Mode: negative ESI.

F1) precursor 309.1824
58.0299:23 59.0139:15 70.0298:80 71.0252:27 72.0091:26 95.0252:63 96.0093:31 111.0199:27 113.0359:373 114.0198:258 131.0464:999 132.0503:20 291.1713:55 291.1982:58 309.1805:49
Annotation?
Likely formula C16H26N2O4 ([M-H]-, ion C16H25N2O4-). CE 27.5.
Fragment ions: m/z 70.0298 C3H4NO-; m/z 95.0252 C4H3N2O-; m/z 113.0359 C4H5N2O2- loss of C12H20O2; m/z 114.0198 C4H4NO3- loss of C12H21NO; m/z 131.0464 C4H7N2O3- loss of C12H18O; m/z 291.1713 C16H23N2O3- loss of H2O; m/z 309.1805 precursor

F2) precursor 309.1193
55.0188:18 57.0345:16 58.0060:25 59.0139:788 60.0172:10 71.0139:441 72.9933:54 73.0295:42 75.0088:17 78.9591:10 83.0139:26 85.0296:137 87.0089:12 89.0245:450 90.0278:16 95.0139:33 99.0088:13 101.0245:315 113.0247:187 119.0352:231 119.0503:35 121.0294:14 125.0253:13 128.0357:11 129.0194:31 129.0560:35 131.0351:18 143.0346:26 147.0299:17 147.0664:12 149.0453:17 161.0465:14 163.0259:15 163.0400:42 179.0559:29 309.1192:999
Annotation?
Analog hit: Trehalose | OCC1OC(OC2OC(CO)C(O)C(O)C2O)C(O)C(O)C1O | [M-H]- | delta -31.9898 | -O2. Ion C12H21O9-, neutral C12H22O9. Likely change: two oxygens fewer. CE 27.5.
Fragment ions: m/z 55.0188 C3H3O-; m/z 57.0345 C3H5O-; m/z 59.0139 C2H3O2-; m/z 71.0139 C3H3O2-; m/z 72.9933 C2HO3-; m/z 73.0295 C3H5O2-; m/z 83.0139 C4H3O2-; m/z 85.0296 C4H5O2-; m/z 87.0089 C3H3O3-; m/z 89.0245 C3H5O3-; m/z 95.0139 C5H3O2-; m/z 99.0088 C4H3O3-; m/z 101.0245 C4H5O3-; m/z 113.0247 C5H5O3- loss of C7H16O6; m/z 119.0352 C4H7O4- loss of C8H14O5; m/z 125.0253 C6H5O3- loss of C6H16O6; m/z 129.0560 C6H9O3- loss of C6H12O6; m/z 131.0351 C5H7O4- loss of C7H14O5; m/z 143.0346 C6H7O4- loss of C6H14O5; m/z 147.0664 C6H11O4- loss of C6H10O5; m/z 149.0453 C5H9O5- loss of C7H12O4; m/z 161.0465 C6H9O5- loss of C6H12O4; m/z 179.0559 C6H11O6- loss of C6H10O3; m/z 309.1192 precursor

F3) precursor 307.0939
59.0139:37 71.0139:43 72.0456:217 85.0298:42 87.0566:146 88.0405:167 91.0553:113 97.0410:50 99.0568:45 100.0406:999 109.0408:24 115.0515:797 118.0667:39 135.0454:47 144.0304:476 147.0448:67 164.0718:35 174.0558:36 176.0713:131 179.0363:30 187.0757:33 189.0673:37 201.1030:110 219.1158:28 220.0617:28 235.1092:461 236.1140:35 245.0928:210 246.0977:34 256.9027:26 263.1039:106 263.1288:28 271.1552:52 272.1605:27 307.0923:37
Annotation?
Likely formula C14H16N2O6 ([M-H]-, ion C14H15N2O6-). Likely class: Carboxylic acids and derivatives. CE 27.5.
Fragment ions: m/z 71.0139 C3H3O2-; m/z 72.0456 C3H6NO-; m/z 85.0298 C4H5O2-; m/z 87.0566 C3H7N2O-; m/z 88.0405 C3H6NO2-; m/z 91.0553 C7H7-; m/z 97.0410 C4H5N2O-; m/z 99.0568 C4H7N2O-; m/z 100.0406 C4H6NO2-; m/z 115.0515 C4H7N2O2- loss of C10H8O4; m/z 135.0454 C8H7O2- loss of C6H8N2O4; m/z 144.0304 C5H6NO4- loss of C9H9NO2; m/z 147.0448 C9H7O2- loss of C5H8N2O4; m/z 176.0713 C10H10NO2- loss of C4H5NO4; m/z 201.1030 C12H13N2O- loss of C2H2O5; m/z 235.1092 C12H15N2O3- loss of C2O3; m/z 245.0928 C13H13N2O3- loss of CH2O3; m/z 263.1039 C13H15N2O4- loss of CO2; m/z 307.0923 precursor

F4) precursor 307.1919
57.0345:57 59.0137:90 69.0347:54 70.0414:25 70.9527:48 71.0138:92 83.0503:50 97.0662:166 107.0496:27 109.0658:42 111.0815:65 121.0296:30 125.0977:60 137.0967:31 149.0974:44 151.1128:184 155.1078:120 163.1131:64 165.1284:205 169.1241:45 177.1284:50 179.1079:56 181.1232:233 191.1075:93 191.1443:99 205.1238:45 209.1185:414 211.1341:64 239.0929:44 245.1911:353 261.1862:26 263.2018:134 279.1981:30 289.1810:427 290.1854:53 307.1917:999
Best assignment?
Composition C18H27O4-; not identified further. CE 27.5.
Fragment ions: m/z 57.0345 C3H5O-; m/z 59.0137 C2H3O2-; m/z 69.0347 C4H5O-; m/z 71.0138 C3H3O2-; m/z 83.0503 C5H7O-; m/z 97.0662 C6H9O-; m/z 107.0496 C7H7O-; m/z 109.0658 C7H9O- loss of C11H18O3; m/z 111.0815 C7H11O- loss of C11H16O3; m/z 121.0296 C7H5O2- loss of C11H22O2; m/z 125.0977 C8H13O- loss of C10H14O3; m/z 137.0967 C9H13O- loss of C9H14O3; m/z 149.0974 C10H13O- loss of C8H14O3; m/z 151.1128 C10H15O- loss of C8H12O3; m/z 155.1078 C9H15O2- loss of C9H12O2; m/z 163.1131 C11H15O- loss of C7H12O3; m/z 165.1284 C11H17O- loss of C7H10O3; m/z 169.1241 C10H17O2- loss of C8H10O2; m/z 177.1284 C12H17O- loss of C6H10O3; m/z 179.1079 C11H15O2- loss of C7H12O2; m/z 181.1232 C11H17O2- loss of C7H10O2; m/z 191.1075 C12H15O2- loss of C6H12O2; m/z 191.1443 C13H19O- loss of C5H8O3; m/z 205.1238 C13H17O2- loss of C5H10O2; m/z 209.1185 C12H17O3- loss of C6H10O; m/z 211.1341 C12H19O3- loss of C6H8O; m/z 245.1911 C17H25O- loss of CH2O3; m/z 261.1862 C17H25O2- loss of CH2O2; m/z 263.2018 C17H27O2- loss of CO2; m/z 289.1810 C18H25O3- loss of H2O; m/z 307.1917 precursor

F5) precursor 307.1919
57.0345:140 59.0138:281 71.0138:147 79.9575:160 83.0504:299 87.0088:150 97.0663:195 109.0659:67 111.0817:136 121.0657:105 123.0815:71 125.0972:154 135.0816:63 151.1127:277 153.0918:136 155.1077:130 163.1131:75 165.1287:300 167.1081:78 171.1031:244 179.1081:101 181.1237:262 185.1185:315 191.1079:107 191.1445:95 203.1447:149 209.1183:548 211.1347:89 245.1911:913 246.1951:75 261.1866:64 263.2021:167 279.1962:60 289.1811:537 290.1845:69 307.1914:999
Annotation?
Composition C18H27O4-; not identified further. CE 27.5.
Fragment ions: m/z 57.0345 C3H5O-; m/z 59.0138 C2H3O2-; m/z 71.0138 C3H3O2-; m/z 83.0504 C5H7O-; m/z 87.0088 C3H3O3-; m/z 97.0663 C6H9O-; m/z 109.0659 C7H9O- loss of C11H18O3; m/z 111.0817 C7H11O- loss of C11H16O3; m/z 121.0657 C8H9O- loss of C10H18O3; m/z 123.0815 C8H11O- loss of C10H16O3; m/z 125.0972 C8H13O- loss of C10H14O3; m/z 135.0816 C9H11O- loss of C9H16O3; m/z 151.1127 C10H15O- loss of C8H12O3; m/z 153.0918 C9H13O2- loss of C9H14O2; m/z 155.1077 C9H15O2- loss of C9H12O2; m/z 163.1131 C11H15O- loss of C7H12O3; m/z 165.1287 C11H17O- loss of C7H10O3; m/z 167.1081 C10H15O2- loss of C8H12O2; m/z 171.1031 C9H15O3- loss of C9H12O; m/z 179.1081 C11H15O2- loss of C7H12O2; m/z 181.1237 C11H17O2- loss of C7H10O2; m/z 185.1185 C10H17O3- loss of C8H10O; m/z 191.1079 C12H15O2- loss of C6H12O2; m/z 191.1445 C13H19O- loss of C5H8O3; m/z 203.1447 C14H19O- loss of C4H8O3; m/z 209.1183 C12H17O3- loss of C6H10O; m/z 211.1347 C12H19O3- loss of C6H8O; m/z 245.1911 C17H25O- loss of CH2O3; m/z 261.1866 C17H25O2- loss of CH2O2; m/z 263.2021 C17H27O2- loss of CO2; m/z 279.1962 C17H27O3- loss of CO; m/z 289.1811 C18H25O3- loss of H2O; m/z 307.1914 precursor

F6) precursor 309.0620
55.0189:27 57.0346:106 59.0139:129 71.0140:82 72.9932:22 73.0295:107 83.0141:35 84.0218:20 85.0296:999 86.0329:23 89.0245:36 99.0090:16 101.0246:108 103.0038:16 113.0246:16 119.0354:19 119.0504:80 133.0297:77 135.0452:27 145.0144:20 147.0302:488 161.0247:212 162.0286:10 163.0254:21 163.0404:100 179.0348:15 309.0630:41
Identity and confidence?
Composition C14H13O8-; not identified further. CE 27.5.
Fragment ions: m/z 57.0346 C3H5O-; m/z 59.0139 C2H3O2-; m/z 71.0140 C3H3O2-; m/z 73.0295 C3H5O2-; m/z 85.0296 C4H5O2-; m/z 101.0246 C4H5O3-; m/z 119.0504 C8H7O- loss of C6H6O7; m/z 133.0297 C8H5O2- loss of C6H8O6; m/z 147.0302 C5H7O5- loss of C9H6O3; m/z 161.0247 C9H5O3- loss of C5H8O5; m/z 163.0404 C9H7O3- loss of C5H6O5; m/z 309.0630 precursor

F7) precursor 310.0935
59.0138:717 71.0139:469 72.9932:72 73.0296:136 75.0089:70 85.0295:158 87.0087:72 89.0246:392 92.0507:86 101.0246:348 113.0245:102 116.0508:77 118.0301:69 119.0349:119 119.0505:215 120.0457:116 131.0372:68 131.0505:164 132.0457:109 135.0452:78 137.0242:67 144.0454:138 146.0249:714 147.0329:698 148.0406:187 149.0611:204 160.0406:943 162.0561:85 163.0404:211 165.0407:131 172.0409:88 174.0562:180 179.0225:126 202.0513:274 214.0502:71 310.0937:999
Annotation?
Likely formula C14H17NO7 ([M-H]-, ion C14H16NO7-). CE 27.5.
Fragment ions: m/z 59.0138 C2H3O2-; m/z 71.0139 C3H3O2-; m/z 72.9932 C2HO3-; m/z 73.0296 C3H5O2-; m/z 75.0089 C2H3O3-; m/z 85.0295 C4H5O2-; m/z 87.0087 C3H3O3-; m/z 89.0246 C3H5O3-; m/z 92.0507 C6H6N-; m/z 101.0246 C4H5O3-; m/z 113.0245 C5H5O3- loss of C9H11NO4; m/z 116.0508 C8H6N- loss of C6H10O7; m/z 118.0301 C7H4NO- loss of C7H12O6; m/z 119.0349 C4H7O4- loss of C10H9NO3; m/z 119.0505 C8H7O- loss of C6H9NO6; m/z 120.0457 C7H6NO- loss of C7H10O6; m/z 131.0505 C9H7O- loss of C5H9NO6; m/z 132.0457 C8H6NO- loss of C6H10O6; m/z 135.0452 C8H7O2- loss of C6H9NO5; m/z 137.0242 C7H5O3- loss of C7H11NO4; m/z 144.0454 C9H6NO- loss of C5H10O6; m/z 147.0329 C8H5NO2-•; m/z 148.0406 C8H6NO2- loss of C6H10O5; m/z 149.0611 C9H9O2- loss of C5H7NO5; m/z 160.0406 C9H6NO2- loss of C5H10O5; m/z 162.0561 C9H8NO2- loss of C5H8O5; m/z 163.0404 C9H7O3- loss of C5H9NO4; m/z 165.0407 C5H9O6- loss of C9H7NO; m/z 172.0409 C10H6NO2- loss of C4H10O5; m/z 174.0562 C10H8NO2- loss of C4H8O5; m/z 179.0225 C8H5NO4-•; m/z 202.0513 C11H8NO3- loss of C3H8O4; m/z 310.0937 precursor

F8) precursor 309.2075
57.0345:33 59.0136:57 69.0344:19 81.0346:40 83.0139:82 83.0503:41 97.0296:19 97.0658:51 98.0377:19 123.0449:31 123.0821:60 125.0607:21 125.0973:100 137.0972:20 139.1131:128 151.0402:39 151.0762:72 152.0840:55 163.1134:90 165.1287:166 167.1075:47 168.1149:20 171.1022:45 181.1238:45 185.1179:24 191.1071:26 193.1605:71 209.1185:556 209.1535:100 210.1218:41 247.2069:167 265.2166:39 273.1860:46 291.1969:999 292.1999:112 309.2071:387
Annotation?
Composition C18H29O4-; not identified further. CE 27.5.
Fragment ions: m/z 59.0136 C2H3O2-; m/z 81.0346 C5H5O-; m/z 83.0139 C4H3O2-; m/z 83.0503 C5H7O-; m/z 97.0658 C6H9O-; m/z 123.0821 C8H11O- loss of C10H18O3; m/z 125.0973 C8H13O- loss of C10H16O3; m/z 139.1131 C9H15O- loss of C9H14O3; m/z 151.0762 C9H11O2- loss of C9H18O2; m/z 163.1134 C11H15O- loss of C7H14O3; m/z 165.1287 C11H17O- loss of C7H12O3; m/z 167.1075 C10H15O2- loss of C8H14O2; m/z 171.1022 C9H15O3- loss of C9H14O; m/z 181.1238 C11H17O2- loss of C7H12O2; m/z 193.1605 C13H21O- loss of C5H8O3; m/z 209.1185 C12H17O3- loss of C6H12O; m/z 247.2069 C17H27O- loss of CH2O3; m/z 273.1860 C18H25O2- loss of 2 H2O; m/z 291.1969 C18H27O3- loss of H2O; m/z 309.2071 precursor

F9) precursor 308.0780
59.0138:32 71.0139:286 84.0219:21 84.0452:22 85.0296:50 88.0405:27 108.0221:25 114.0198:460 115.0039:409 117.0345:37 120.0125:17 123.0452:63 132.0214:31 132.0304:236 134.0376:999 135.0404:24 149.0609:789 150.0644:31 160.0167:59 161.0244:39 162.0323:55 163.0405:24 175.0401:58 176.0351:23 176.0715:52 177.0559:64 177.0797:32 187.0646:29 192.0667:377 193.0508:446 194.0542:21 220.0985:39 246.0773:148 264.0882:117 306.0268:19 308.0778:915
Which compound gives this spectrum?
Likely formula C14H15NO7 ([M-H]-, ion C14H14NO7-). CE 27.5.
Ranked candidates for C14H15NO7 [M-H]-: 13% COc1ccc(C=CC(=O)NC(CC(=O)O)C(=O)O)c(O)c1 (in silico); 5% Feruloylaspartic acid, COc1cc(C=CC(=O)NC(CC(=O)O)C(=O)O)ccc1O; 82% none of these
Fragment ions: m/z 71.0139 C3H3O2-; m/z 85.0296 C4H5O2-; m/z 114.0198 C4H4NO3- loss of C10H10O4; m/z 115.0039 C4H3O4- loss of C10H11NO3; m/z 123.0452 C7H7O2- loss of C7H7NO5; m/z 132.0304 C4H6NO4- loss of C10H8O3; m/z 134.0376 C8H6O2-•; m/z 149.0609 C9H9O2- loss of C5H5NO5; m/z 175.0401 C10H7O3- loss of C4H7NO4; m/z 176.0715 C10H10NO2- loss of C4H4O5; m/z 177.0559 C10H9O3- loss of C4H5NO4; m/z 192.0667 C10H10NO3- loss of C4H4O4; m/z 193.0508 C10H9O4- loss of C4H5NO3; m/z 246.0773 C13H12NO4- loss of CH2O3; m/z 264.0882 C13H14NO5- loss of CO2; m/z 308.0778 precursor

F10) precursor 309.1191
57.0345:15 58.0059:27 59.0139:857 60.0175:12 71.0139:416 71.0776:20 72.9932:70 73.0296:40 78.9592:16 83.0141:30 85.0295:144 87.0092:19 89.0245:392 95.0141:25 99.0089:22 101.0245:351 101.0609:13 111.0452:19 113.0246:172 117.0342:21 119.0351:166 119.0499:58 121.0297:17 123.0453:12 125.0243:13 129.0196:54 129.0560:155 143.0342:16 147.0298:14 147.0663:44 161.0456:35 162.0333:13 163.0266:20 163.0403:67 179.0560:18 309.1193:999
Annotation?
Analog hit: Trehalose | OCC1OC(OC2OC(CO)C(O)C(O)C2O)C(O)C(O)C1O | [M-H]- | delta -31.9898 | -O2. Likely C12H22O9, observed as [M-H]-. Probably two oxygens fewer; the site is not known. Treat the relationship as a lead only. CE 27.5.
Fragment ions: m/z 57.0345 C3H5O-; m/z 59.0139 C2H3O2-; m/z 71.0139 C3H3O2-; m/z 72.9932 C2HO3-; m/z 73.0296 C3H5O2-; m/z 83.0141 C4H3O2-; m/z 85.0295 C4H5O2-; m/z 87.0092 C3H3O3-; m/z 89.0245 C3H5O3-; m/z 95.0141 C5H3O2-; m/z 99.0089 C4H3O3-; m/z 101.0245 C4H5O3-; m/z 111.0452 C6H7O2- loss of C6H14O7; m/z 113.0246 C5H5O3- loss of C7H16O6; m/z 119.0351 C4H7O4- loss of C8H14O5; m/z 125.0243 C6H5O3- loss of C6H16O6; m/z 129.0560 C6H9O3- loss of C6H12O6; m/z 143.0342 C6H7O4- loss of C6H14O5; m/z 147.0663 C6H11O4- loss of C6H10O5; m/z 161.0456 C6H9O5- loss of C6H12O4; m/z 179.0560 C6H11O6- loss of C6H10O3; m/z 309.1193 precursor

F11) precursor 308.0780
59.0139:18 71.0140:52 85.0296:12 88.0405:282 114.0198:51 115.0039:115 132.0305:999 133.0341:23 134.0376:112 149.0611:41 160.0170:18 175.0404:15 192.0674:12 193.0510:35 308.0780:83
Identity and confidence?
Likely formula C14H15NO7 ([M-H]-, ion C14H14NO7-). CE 27.5.
Ranked candidates for C14H15NO7 [M-H]-: 34% Feruloylaspartic acid, COc1cc(C=CC(=O)NC(CC(=O)O)C(=O)O)ccc1O; 66% none of these
Fragment ions: m/z 71.0140 C3H3O2-; m/z 88.0405 C3H6NO2-; m/z 114.0198 C4H4NO3- loss of C10H10O4; m/z 115.0039 C4H3O4- loss of C10H11NO3; m/z 132.0305 C4H6NO4- loss of C10H8O3; m/z 149.0611 C9H9O2- loss of C5H5NO5; m/z 308.0780 precursor

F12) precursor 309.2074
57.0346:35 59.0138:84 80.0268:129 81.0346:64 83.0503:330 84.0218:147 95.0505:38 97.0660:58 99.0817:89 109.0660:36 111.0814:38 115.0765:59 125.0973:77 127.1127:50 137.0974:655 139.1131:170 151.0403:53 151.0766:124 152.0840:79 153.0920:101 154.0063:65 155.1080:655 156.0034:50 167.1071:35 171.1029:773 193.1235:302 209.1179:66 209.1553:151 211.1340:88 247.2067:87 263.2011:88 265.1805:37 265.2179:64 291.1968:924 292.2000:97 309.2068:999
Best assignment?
Composition C18H29O4-; not identified further. CE 27.5.
Fragment ions: m/z 59.0138 C2H3O2-; m/z 80.0268 C5H4O-•; m/z 81.0346 C5H5O-; m/z 83.0503 C5H7O-; m/z 95.0505 C6H7O-; m/z 97.0660 C6H9O-; m/z 99.0817 C6H11O-; m/z 111.0814 C7H11O- loss of C11H18O3; m/z 115.0765 C6H11O2- loss of C12H18O2; m/z 125.0973 C8H13O- loss of C10H16O3; m/z 127.1127 C8H15O- loss of C10H14O3; m/z 137.0974 C9H13O- loss of C9H16O3; m/z 139.1131 C9H15O- loss of C9H14O3; m/z 151.0403 C8H7O3- loss of C10H22O; m/z 151.0766 C9H11O2- loss of C9H18O2; m/z 153.0920 C9H13O2- loss of C9H16O2; m/z 155.1080 C9H15O2- loss of C9H14O2; m/z 171.1029 C9H15O3- loss of C9H14O; m/z 193.1235 C12H17O2- loss of C6H12O2; m/z 209.1179 C12H17O3- loss of C6H12O; m/z 209.1553 C13H21O2- loss of C5H8O2; m/z 211.1340 C12H19O3- loss of C6H10O; m/z 247.2067 C17H27O- loss of CH2O3; m/z 263.2011 C17H27O2- loss of CH2O2; m/z 265.1805 C16H25O3- loss of C2H4O; m/z 265.2179 C17H29O2- loss of CO2; m/z 291.1968 C18H27O3- loss of H2O; m/z 309.2068 precursor

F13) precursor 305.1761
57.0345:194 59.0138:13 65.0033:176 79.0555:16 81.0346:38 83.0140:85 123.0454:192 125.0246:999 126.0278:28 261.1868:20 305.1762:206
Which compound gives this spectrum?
Likely formula C18H26O4 ([M-H]-, ion C18H25O4-). CE 27.5.
Ranked candidates for C18H26O4 [M-H]-: 21% 5,7-dihydroxy-2-nonyl-2,3-dihydrochromen-4-one, CCCCCCCCCC1CC(=O)c2c(O)cc(O)cc2O1; 13% CCCCCC=CCCCCC(=O)c1c(O)cc(O)cc1O (in silico); 4% C=CCCCCCCCCCC(=O)Cc1cc(O)cc(=O)o1 (in silico); 62% none of these
Fragment ions: m/z 57.0345 C3H5O-; m/z 65.0033 C4HO-; m/z 83.0140 C4H3O2-; m/z 123.0454 C7H7O2- loss of C11H18O2; m/z 125.0246 C6H5O3- loss of C12H20O; m/z 305.1762 precursor

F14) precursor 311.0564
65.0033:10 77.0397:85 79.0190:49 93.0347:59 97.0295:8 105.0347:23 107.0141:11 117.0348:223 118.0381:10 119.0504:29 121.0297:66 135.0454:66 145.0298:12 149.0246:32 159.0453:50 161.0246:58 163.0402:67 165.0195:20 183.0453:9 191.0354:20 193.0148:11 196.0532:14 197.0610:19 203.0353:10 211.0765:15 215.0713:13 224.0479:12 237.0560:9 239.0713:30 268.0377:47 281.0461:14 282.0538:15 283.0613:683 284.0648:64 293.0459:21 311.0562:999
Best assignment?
Likely formula C17H12O6 ([M-H]-, ion C17H11O6-). CE 27.5.
Fragment ions: m/z 77.0397 C6H5-; m/z 79.0190 C5H3O-; m/z 93.0347 C6H5O-; m/z 117.0348 C8H5O- loss of C9H6O5; m/z 121.0297 C7H5O2- loss of C10H6O4; m/z 149.0246 C8H5O3- loss of C9H6O3; m/z 159.0453 C10H7O2- loss of C7H4O4; m/z 161.0246 C9H5O3- loss of C8H6O3; m/z 163.0402 C9H7O3- loss of C8H4O3; m/z 239.0713 C15H11O3- loss of C2O3; m/z 283.0613 C16H11O5- loss of CO; m/z 311.0562 precursor

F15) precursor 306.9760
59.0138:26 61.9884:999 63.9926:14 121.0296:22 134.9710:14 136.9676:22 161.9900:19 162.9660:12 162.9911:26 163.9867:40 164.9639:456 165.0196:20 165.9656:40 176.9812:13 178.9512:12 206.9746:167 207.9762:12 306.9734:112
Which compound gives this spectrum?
Unassigned. CE 27.5.

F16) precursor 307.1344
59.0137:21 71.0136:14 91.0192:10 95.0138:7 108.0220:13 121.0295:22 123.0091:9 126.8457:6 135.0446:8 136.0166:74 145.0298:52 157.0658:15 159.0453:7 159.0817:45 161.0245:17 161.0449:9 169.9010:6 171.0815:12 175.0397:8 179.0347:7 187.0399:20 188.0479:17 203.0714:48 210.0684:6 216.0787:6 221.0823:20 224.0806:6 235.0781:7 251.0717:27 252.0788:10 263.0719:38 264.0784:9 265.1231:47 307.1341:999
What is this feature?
Likely formula C20H20O3 ([M-H]-, ion C20H19O3-). CE 27.5.
Ranked candidates for C20H20O3 [M-H]-: 7% Ovaliflavanone B, CC(C)=CCc1c(O)ccc2c1OC(c1ccccc1)CC2=O; 5% CC(C)=CCc1ccc(O)c2c1OC(c1ccccc1)CC2=O; 4% Isocordoin, CC(C)=CCc1c(O)ccc(C(=O)C=Cc2ccccc2)c1O; 84% none of these
Fragment ions: m/z 59.0137 C2H3O2-; m/z 71.0136 C3H3O2-; m/z 95.0138 C5H3O2-; m/z 108.0220 C6H4O2-•; m/z 121.0295 C7H5O2- loss of C13H14O; m/z 135.0446 C8H7O2- loss of C12H12O; m/z 136.0166 C7H4O3-•; m/z 145.0298 C9H5O2- loss of C11H14O; m/z 157.0658 C11H9O- loss of C9H10O2; m/z 159.0453 C10H7O2- loss of C10H12O; m/z 159.0817 C11H11O- loss of C9H8O2; m/z 161.0245 C9H5O3- loss of C11H14; m/z 171.0815 C12H11O- loss of C8H8O2; m/z 175.0397 C10H7O3- loss of C10H12; m/z 187.0399 C11H7O3- loss of C9H12; m/z 188.0479 C11H8O3-•; m/z 203.0714 C12H11O3- loss of C8H8; m/z 251.0717 C16H11O3- loss of C4H8; m/z 252.0788 C16H12O3-•; m/z 263.0719 C17H11O3- loss of C3H8; m/z 265.1231 C18H17O2- loss of C2H2O; m/z 307.1341 precursor

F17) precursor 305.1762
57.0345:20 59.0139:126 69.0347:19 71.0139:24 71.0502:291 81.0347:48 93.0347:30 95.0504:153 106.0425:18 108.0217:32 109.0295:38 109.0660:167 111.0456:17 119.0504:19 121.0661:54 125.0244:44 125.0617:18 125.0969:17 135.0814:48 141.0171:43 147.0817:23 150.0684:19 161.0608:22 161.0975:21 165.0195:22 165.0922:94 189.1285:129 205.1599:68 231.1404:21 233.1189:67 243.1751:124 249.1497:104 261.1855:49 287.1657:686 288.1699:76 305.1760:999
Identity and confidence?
Likely formula C18H26O4 ([M-H]-, ion C18H25O4-). CE 27.5.
Ranked candidates for C18H26O4 [M-H]-: 9% CCC(O)C=CC1C(=O)C=CC1CC=CCCCCC(=O)O; 5% CCC(=O)C=CC1=C(CCCCCCCC(=O)O)C(=O)CC1 (in silico); 86% none of these
Fragment ions: m/z 59.0139 C2H3O2-; m/z 71.0502 C4H7O-; m/z 81.0347 C5H5O-; m/z 93.0347 C6H5O-; m/z 95.0504 C6H7O-; m/z 109.0295 C6H5O2- loss of C12H20O2; m/z 109.0660 C7H9O- loss of C11H16O3; m/z 121.0661 C8H9O- loss of C10H16O3; m/z 125.0244 C6H5O3- loss of C12H20O; m/z 135.0814 C9H11O- loss of C9H14O3; m/z 165.0922 C10H13O2- loss of C8H12O2; m/z 189.1285 C13H17O- loss of C5H8O3; m/z 205.1599 C14H21O- loss of C4H4O3; m/z 233.1189 C14H17O3- loss of C4H8O; m/z 243.1751 C17H23O- loss of CH2O3; m/z 249.1497 C15H21O3- loss of C3H4O; m/z 261.1855 C17H25O2- loss of CO2; m/z 287.1657 C18H23O3- loss of H2O; m/z 305.1760 precursor

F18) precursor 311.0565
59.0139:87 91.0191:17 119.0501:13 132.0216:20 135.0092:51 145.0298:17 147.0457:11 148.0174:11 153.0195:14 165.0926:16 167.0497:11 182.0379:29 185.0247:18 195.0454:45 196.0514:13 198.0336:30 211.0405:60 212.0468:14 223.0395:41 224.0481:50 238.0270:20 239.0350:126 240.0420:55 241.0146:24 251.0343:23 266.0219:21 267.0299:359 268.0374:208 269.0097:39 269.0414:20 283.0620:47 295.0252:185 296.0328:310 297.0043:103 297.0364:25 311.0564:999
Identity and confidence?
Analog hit: 3'-Methoxydaidzein | COc1cc(-c2coc3cc(O)ccc3c2=O)ccc1O | [M-H]- | delta +27.9949 | +CO. Likely C17H12O6, observed as [M-H]-. Treat the relationship as a lead only. CE 27.5.
Fragment ions: m/z 145.0298 C9H5O2- loss of C8H6O4; m/z 153.0195 C7H5O4- loss of C10H6O2; m/z 167.0497 C12H7O- loss of C5H4O5; m/z 195.0454 C13H7O2- loss of C4H4O4; m/z 211.0405 C13H7O3- loss of C4H4O3; m/z 224.0481 C14H8O3-•; m/z 268.0374 C15H8O5-•; m/z 283.0620 C16H11O5- loss of CO; m/z 311.0564 precursor

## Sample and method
Study organism: Rhynchosia volubilis
Acquired on: Q Exactive
Dataset: Reference metabolome of Rhynchosia volubilis, several tissues, redundant spectra removed
